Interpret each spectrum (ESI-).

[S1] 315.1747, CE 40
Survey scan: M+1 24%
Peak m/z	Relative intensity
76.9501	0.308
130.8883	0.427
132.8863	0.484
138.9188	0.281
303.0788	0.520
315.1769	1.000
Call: No confident match or formula. Elutes at 5.8 min.

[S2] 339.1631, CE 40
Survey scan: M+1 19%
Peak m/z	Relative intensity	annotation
170.0029	0.019
183.0114	0.533	C8H7O3S-
183.0662	0.014
184.0169	0.091
197.0242	0.036
225.0581	0.012
339.1609	1.000	precursor
Call: C18H27O4S-; most likely C18H28O4S as [M-H]-. No structure assigned. (p = 0.92). Elutes at 6.0 min.

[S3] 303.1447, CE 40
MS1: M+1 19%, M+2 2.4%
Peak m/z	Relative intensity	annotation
65.0021	0.142	C4HO-
94.9236	0.053
111.0074	0.541	C5H3O3-
112.9864	0.141	C4HO4-
115.0756	1.000	C6H11O2-
116.0781	0.073
128.8918	0.245
130.8883	0.158
136.9876	0.098
139.0757	0.111	C8H11O2-
157.0861	0.853	C8H13O3-
158.0898	0.099
167.0693	0.061	C9H11O3-
185.0811	0.591	C9H13O4-
186.0829	0.054
187.0612	0.396
211.0612	0.358
Call: C14H23O7-; most likely C14H24O7 as [M-H]-. No structure assigned. (p = 1.00). Elutes at 6.0 min.
Candidates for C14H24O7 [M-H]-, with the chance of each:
  1,3-Dibutyl citrate, CCCCOC(=O)CC(O)(CC(=O)OCCCC)C(=O)O 38%
  CC(C)COC(=O)CC(O)(CC(=O)OCC(C)C)C(=O)O 16%
  5-butoxy-3-butoxycarbonyl-3-hydroxy-5-oxopentanoic acid, CCCCOC(=O)CC(O)(CC(=O)O)C(=O)OCCCC 8%
  CC(C)(C)OC(=O)CC(O)(CC(=O)OC(C)(C)C)C(=O)O 4%
  CCC(C)OC(=O)CC(O)(CC(=O)OC(C)CC)C(=O)O 4%
  none of these 30%

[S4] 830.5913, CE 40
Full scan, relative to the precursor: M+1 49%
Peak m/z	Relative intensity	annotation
78.9574	0.112
279.2365	0.028
281.2484	1.000
281.3194	0.041	C20H41-
282.2513	0.146
303.0866	0.032
561.3544	0.030
770.5688	0.417
771.5856	0.144	C44H84O8P-
Call: PC 18:1_18:1, C44H84NO8P, [M+HCOO]-; phosphatidylcholine by its class-specific fragments. Elutes at 6.1 min.

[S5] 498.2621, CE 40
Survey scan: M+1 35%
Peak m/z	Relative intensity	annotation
59.0130	0.056	C2H3O2-
78.9579	0.239	O3P-
140.0108	0.109	C2H7NO4P-
196.0381	0.101
203.1788	0.035
214.0468	0.083	C5H13NO6P-
257.2274	0.128
301.2171	1.000
302.2181	0.196
303.0693	0.038
498.2645	0.465	precursor
Call: lysophosphatidylethanolamine; LPE 20:5; C25H42NO7P; [M-H]-. Elutes at 6.2 min.

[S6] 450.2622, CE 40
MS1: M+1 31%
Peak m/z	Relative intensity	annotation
78.9579	0.052	O3P-
140.0100	0.021
214.0478	0.028
227.2007	0.050	C14H27O2-
253.2170	1.000
254.2205	0.139
450.2636	0.206	precursor
Call: LPE 16:1, C21H42NO7P, [M-H]-; lysophosphatidylethanolamine by its class-specific fragments. Elutes at 6.2 min.

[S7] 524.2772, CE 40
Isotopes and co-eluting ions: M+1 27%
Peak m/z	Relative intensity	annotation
59.0127	0.107	C2H3O2-
78.9579	0.387	O3P-
140.0102	0.122	C2H7NO4P-
152.9966	0.069
163.0436	0.023
171.0028	0.023
196.0374	0.194	C5H11NO5P-
214.0483	0.124
229.1968	0.056
253.2185	0.052
283.2419	0.360	C21H31-
284.2439	0.075
303.1159	0.130
327.2325	1.000
328.2372	0.207
329.2490	0.239
524.2761	0.627	precursor
Call: lysophosphatidylethanolamine; LPE 22:6; C27H44NO7P; [M-H]-. Elutes at 6.2 min.

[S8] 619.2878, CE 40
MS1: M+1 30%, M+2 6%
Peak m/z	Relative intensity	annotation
61.9870	0.043
78.9579	0.342	O3P-
92.9263	0.034
96.9684	0.089	H2O4P-
152.9951	0.632	C3H6O5P-
171.0067	0.041
201.2190	0.037
223.0015	0.074
238.2049	0.031
241.0119	0.201
291.3274	0.034
303.0645	0.166	C19H11O4-
303.1508	0.064
303.2338	0.226
315.0481	0.128	C16H11O7-
410.0500	0.035
426.2915	0.033
619.2871	1.000	precursor
Call: The ion is C29H48O12P-. (p = 1.00). Elutes at 6.2 min.

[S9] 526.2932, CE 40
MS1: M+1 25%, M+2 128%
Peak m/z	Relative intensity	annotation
59.0127	0.062	C2H3O2-
78.9581	0.253	O3P-
92.9269	0.058
140.0108	0.068	C2H7NO4P-
152.9958	0.052
196.0369	0.083	C5H11NO5P-
213.0533	0.060	C13H9O3-
214.0497	0.056	C12H8NO3-
224.0694	0.036
253.2168	0.563
285.2609	0.042
303.0609	0.047	C12H16O7P-
303.1370	0.054
303.2318	0.153	C20H31O2-
329.2478	1.000
330.2498	0.204
478.2927	0.462
526.2932	0.505	precursor
Call: Level 3: LPE 22:5 | C27H46NO7P | [M-H]-. Elutes at 6.2 min.

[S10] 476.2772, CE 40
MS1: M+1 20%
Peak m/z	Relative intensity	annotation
78.9577	0.182	O3P-
94.9240	0.030
140.0105	0.049	C2H7NO4P-
168.0424	0.028
196.0409	0.050
224.0695	0.041	C14H10NO2-
253.2168	0.517
253.2737	0.029
279.2325	1.000
280.2357	0.178
281.2486	0.029
303.1048	0.070
476.2761	0.375	precursor
Call: lysophosphatidylethanolamine; LPE 18:2; C23H44NO7P; [M-H]-. Elutes at 6.2 min.

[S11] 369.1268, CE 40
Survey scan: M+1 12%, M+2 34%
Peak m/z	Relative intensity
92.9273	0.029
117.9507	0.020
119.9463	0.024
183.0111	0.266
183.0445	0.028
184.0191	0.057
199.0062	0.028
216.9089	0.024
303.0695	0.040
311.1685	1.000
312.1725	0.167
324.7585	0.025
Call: Unassigned. Elutes at 6.2 min.

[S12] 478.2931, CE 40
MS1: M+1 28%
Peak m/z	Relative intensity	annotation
78.9579	0.103	O3P-
140.0109	0.036
196.0376	0.064	C5H11NO5P-
214.0479	0.025
253.2172	0.045
255.2326	0.031
281.2484	1.000
282.2519	0.184
478.2931	0.378	precursor
Call: [M-H]- of LPE 18:1, C23H46NO7P (rule-based lipid annotation). Elutes at 6.3 min.

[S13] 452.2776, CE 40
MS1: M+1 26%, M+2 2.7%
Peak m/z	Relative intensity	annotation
78.9578	0.137	O3P-
140.0116	0.055	C2H7NO4P-
196.0375	0.089	C5H11NO5P-
255.2328	1.000
256.2364	0.164
452.2774	0.471	precursor
Call: Fragments are those of a lysophosphatidylethanolamine. Mass fits LPE 16:0, C21H44NO7P, as [M-H]-. Branching and the place of the chain on the backbone are not determined. Elutes at 6.3 min.

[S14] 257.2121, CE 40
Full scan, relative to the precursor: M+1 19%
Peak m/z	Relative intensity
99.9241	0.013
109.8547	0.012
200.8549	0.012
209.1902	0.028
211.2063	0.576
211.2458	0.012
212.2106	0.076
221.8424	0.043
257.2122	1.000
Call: Not annotated. Elutes at 6.3 min.

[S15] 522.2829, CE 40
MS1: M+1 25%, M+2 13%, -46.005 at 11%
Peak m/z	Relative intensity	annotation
78.9579	0.372	O3P-
96.9683	0.042	H2O4P-
103.0388	0.069
152.9948	1.000	C3H6O5P-
153.0179	0.021
171.0058	0.035	C3H8O6P-
435.2519	0.334
436.2594	0.080
522.2827	0.173	precursor
Call: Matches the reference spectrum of LPS 18:1: C24H46NO9P, ion [M-H]-. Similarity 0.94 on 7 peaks. Elutes at 6.3 min.

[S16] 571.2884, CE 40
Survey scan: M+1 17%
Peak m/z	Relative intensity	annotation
78.9577	0.304	O3P-
92.9258	0.029
96.9686	0.068	H2O4P-
152.9949	0.412	C3H6O5P-
241.0112	0.199
255.2323	0.543
256.2349	0.094
315.0499	0.079
354.6898	0.030
571.2874	1.000	precursor
Call: [M-H]- of LPI 16:0, C25H49O12P (rule-based lipid annotation). The spectrum gives chain length, not branching or attachment site. Elutes at 6.3 min.

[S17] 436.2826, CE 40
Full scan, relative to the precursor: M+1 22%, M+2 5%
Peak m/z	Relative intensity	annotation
78.9579	0.645	O3P-
122.0000	0.027	C2H5NO3P-
140.0108	0.250	C2H7NO4P-
152.9945	0.033	C3H6O5P-
196.0374	0.241	C5H11NO5P-
197.0414	0.015
237.2214	0.019
239.2376	0.244
240.2419	0.038
375.2272	0.025
436.2824	1.000	precursor
Call: The ion is C21H43NO6P-. (p = 1.00). Elutes at 6.3 min.

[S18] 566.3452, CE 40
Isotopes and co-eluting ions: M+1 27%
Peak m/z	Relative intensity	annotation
78.9581	0.094	O3P-
92.9265	0.027
116.8758	0.026
152.9948	0.046	C3H6O5P-
224.0711	0.031
277.0947	0.023
281.2485	1.000
281.3192	0.051	C20H41-
282.2516	0.180
303.1131	0.081	C17H20O3P-
506.3241	0.622
507.3298	0.158
509.2941	0.052
Call: [M+HCOO]- of LPC 18:1, C26H52NO7P (rule-based lipid annotation). The chain is known only by its carbons and double bonds. Elutes at 6.4 min.

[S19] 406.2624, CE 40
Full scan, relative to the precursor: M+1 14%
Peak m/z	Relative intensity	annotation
79.9565	0.087
106.9794	0.025
124.0064	1.000	C2H6NO3S-
166.0170	0.124	C4H8NO4S-
183.0125	0.036
303.0774	0.037
339.1988	0.154	C19H31O3S-
406.2627	0.879	precursor
Call: C20H40NO5S-; most likely C20H41NO5S as [M-H]-. No structure assigned. (p = 0.98). Elutes at 6.4 min.
Candidates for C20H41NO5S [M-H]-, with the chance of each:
  CCCCCCCCCCCCCCCC(O)CC(=O)NCCS(=O)(=O)O (in silico) 23%
  none of these 77%

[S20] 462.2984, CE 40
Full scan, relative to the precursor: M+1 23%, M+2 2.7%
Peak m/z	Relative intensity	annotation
78.9580	0.753	O3P-
121.9999	0.021
140.0108	0.246	C2H7NO4P-
152.9946	0.029
160.8419	0.056
183.0524	0.035
196.0374	0.265	C5H11NO5P-
265.2538	0.144
266.2565	0.021
401.2455	0.025
462.2983	1.000	precursor
Call: C23H45NO6P-; most likely C23H46NO6P as [M-H]-. No structure assigned. Class: Glycerophospholipids. (p = 0.99). Elutes at 6.4 min.

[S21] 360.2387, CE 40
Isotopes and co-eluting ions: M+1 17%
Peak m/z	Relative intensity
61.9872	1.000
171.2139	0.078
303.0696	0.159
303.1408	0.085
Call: The ion is C18H34NO6-. (p = 0.91). Elutes at 6.4 min.

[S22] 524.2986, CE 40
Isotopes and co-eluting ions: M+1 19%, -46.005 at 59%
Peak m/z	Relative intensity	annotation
78.9580	0.550	O3P-
96.9683	0.041	H2O4P-
140.0104	0.033
152.9949	1.000	C3H6O5P-
153.9980	0.038
283.2693	0.025
437.2663	0.489
438.2711	0.103
464.3086	0.084
524.2922	0.204	precursor
Call: The ion is C24H47NO9P-. (p = 1.00). Elutes at 6.5 min.

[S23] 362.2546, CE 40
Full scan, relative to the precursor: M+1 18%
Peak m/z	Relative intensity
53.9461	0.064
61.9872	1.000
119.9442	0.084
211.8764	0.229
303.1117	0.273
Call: The ion is C18H36NO6-. (p = 0.92). Elutes at 6.5 min.

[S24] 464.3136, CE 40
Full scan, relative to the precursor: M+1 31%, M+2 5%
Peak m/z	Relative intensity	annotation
78.9579	0.764	O3P-
121.9999	0.031	C2H5NO3P-
140.0111	0.234	C2H7NO4P-
152.9942	0.045	C3H6O5P-
160.8419	0.017
196.0374	0.238	C5H11NO5P-
265.2525	0.020
267.2699	0.184
268.2721	0.046
464.3130	1.000	precursor
Call: The ion is C23H47NO6P-. Class: Glycerophospholipids. (p = 1.00). Elutes at 6.5 min.

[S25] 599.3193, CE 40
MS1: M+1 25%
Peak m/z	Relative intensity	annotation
78.9579	0.377	O3P-
92.9248	0.023
96.9685	0.081	H2O4P-
119.9451	0.025
152.9687	0.019
152.9949	0.442	C3H6O5P-
153.9959	0.016
231.1821	0.018
237.1204	0.016
241.0120	0.219
283.2644	0.605
283.3367	0.023
284.2672	0.097
315.0472	0.055	C9H16O10P-
333.6717	0.015
419.2520	0.016
599.3192	1.000	precursor
Call: [M-H]- of LPI 18:0, C27H53O12P; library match, given at the level the spectrum supports. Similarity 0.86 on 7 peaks. Elutes at 6.6 min.

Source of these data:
Sample origin: Homo sapiens
Mass spectrometer: Thermo Orbitrap Exploris 120
Method: negative ion mode, C18
Material: whole blood
Run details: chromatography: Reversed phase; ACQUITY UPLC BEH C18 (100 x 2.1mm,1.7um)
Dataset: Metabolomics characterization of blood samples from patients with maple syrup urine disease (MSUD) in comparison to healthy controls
